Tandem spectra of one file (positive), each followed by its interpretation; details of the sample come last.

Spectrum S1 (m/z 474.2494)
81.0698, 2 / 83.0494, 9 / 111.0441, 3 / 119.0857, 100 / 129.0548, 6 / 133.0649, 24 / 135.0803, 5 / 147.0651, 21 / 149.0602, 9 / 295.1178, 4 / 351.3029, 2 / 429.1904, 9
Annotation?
C25H33N5NaO3+ fits the precursor and fragments; [M+Na]+ of C25H33N5O3. Structure not assigned. Retention time: 4.4 min.

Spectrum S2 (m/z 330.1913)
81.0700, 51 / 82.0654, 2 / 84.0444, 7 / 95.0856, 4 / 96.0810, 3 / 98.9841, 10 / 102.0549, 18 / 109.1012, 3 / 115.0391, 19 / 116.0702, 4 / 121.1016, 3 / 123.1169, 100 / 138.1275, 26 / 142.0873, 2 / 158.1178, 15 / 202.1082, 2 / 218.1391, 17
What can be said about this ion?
Main product ions: 138.1275 C9H16N+, 123.1169 C9H15+, 115.0391 C5H7O3+, 81.0700 C6H9+. Likely formula C16H27NO6 ([M+H]+, ion C16H28NO6+). (p = 0.93). Retention time: 4.6 min.

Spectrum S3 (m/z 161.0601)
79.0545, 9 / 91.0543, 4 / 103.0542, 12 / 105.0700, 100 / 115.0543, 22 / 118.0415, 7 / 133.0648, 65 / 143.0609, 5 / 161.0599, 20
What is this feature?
Ion formula C10H9O2+; adduct and structure open. (p = 1.00). Retention time: 4.3 min.

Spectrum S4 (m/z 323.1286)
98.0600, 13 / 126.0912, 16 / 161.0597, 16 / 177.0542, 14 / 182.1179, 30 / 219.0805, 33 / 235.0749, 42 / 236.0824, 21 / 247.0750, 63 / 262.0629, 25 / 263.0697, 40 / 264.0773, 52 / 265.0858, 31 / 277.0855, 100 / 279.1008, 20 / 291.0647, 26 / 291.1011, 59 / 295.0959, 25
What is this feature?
Peaks explained: 277.0855 C18H13O3+, 247.0750 C17H11O2+. Likely formula C20H18O4 ([M+H]+, ion C20H19O4+). (p = 0.73). Retention time: 4.8 min.

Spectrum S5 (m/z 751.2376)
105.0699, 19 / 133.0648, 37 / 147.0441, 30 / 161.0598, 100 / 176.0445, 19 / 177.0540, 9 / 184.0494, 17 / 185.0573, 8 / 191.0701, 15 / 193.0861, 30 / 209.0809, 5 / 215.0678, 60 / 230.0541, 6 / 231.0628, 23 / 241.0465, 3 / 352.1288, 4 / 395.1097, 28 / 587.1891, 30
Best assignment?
Main product ions: 215.0678 C11H12NaO3+, 161.0598 C10H9O2+, 133.0648 C9H9O+. Likely formula C40H40O13 ([M+Na]+, ion C40H40NaO13+). (p = 0.94). Retention time: 4.8 min.

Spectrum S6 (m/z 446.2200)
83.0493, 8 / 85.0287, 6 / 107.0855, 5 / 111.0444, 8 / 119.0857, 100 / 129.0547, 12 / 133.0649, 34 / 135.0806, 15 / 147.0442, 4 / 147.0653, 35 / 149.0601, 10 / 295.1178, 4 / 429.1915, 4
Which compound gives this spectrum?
Peaks explained: 147.0653 C6H11O4+, 135.0806 C9H11O+, 133.0649 C9H9O+, 119.0857 C9H11+. Level 4: C24H28O7 | [M+NH4]+. Retention time: 4.4 min.

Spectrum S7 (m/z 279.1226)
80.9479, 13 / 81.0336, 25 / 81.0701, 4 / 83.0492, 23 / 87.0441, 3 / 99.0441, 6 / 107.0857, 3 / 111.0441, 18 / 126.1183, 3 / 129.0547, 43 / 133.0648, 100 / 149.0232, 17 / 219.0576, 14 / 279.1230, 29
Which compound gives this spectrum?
Assigned ions: 133.0648 C9H9O+, 129.0547 C6H9O3+, 83.0492 C5H7O+, 81.0336 C5H5O+. Ion formula C15H19O5+; adduct and structure open. (p = 1.00). Retention time: 4.6 min.

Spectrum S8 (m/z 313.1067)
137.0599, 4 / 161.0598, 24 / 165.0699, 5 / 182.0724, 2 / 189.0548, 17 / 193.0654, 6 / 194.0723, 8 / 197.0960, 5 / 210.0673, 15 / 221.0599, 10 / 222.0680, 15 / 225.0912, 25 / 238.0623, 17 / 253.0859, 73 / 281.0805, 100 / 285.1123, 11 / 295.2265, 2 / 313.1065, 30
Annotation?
Peaks explained: 281.0805 C17H13O4+, 253.0859 C16H13O3+, 225.0912 C15H13O2+. Ion formula C18H17O5+; adduct and structure open. (p = 1.00). Retention time: 4.5 min.

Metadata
Organism or sample type: Zea mays
MS platform: Q-Exactive
Preparation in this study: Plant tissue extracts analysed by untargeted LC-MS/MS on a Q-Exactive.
Treatment: uninoculated control
Time: time point T4
Material: root
Dataset: Corn Time Laps II
Repository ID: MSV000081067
